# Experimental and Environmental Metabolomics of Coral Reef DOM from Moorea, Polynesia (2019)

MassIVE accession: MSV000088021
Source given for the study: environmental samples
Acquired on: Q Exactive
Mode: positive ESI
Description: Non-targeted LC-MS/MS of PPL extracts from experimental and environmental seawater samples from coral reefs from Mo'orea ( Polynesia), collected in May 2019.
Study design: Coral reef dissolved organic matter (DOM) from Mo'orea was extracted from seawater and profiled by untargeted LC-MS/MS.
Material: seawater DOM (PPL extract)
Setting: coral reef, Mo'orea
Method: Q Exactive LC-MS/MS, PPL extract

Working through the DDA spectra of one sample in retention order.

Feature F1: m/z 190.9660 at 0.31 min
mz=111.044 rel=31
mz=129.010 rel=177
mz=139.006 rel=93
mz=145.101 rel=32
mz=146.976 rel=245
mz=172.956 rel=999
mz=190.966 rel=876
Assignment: Ion C7H5Cl2O2+, likely [M+H]+ of C7H4Cl2O2; structure open. Likely class: Benzene and substituted derivatives.
Possible structures for C7H4Cl2O2 [M+H]+ (probability): 2,4-Dichlorobenzoic acid, O=C(O)c1ccc(Cl)cc1Cl: 0.30; 2,6-dichlorobenzoic acid, O=C(O)c1c(Cl)cccc1Cl: 0.10; 2,5-dichlorobenzoic acid, O=C(O)c1cc(Cl)ccc1Cl: 0.09; 3,4-dichlorobenzoic acid, O=C(O)c1ccc(Cl)c(Cl)c1: 0.05; 2,3-dichlorobenzoic acid, O=C(O)c1cccc(Cl)c1Cl: 0.05; none of these: 0.41

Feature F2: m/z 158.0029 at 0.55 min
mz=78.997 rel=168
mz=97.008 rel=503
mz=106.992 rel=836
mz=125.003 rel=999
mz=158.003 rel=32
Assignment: Unknown.

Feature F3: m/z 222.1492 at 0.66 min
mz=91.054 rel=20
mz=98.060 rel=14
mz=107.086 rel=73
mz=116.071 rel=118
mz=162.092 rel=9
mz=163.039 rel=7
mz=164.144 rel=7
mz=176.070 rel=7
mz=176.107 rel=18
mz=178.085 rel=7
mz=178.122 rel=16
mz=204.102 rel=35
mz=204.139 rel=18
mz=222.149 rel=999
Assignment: Ion formula probably C13H20NO2+.
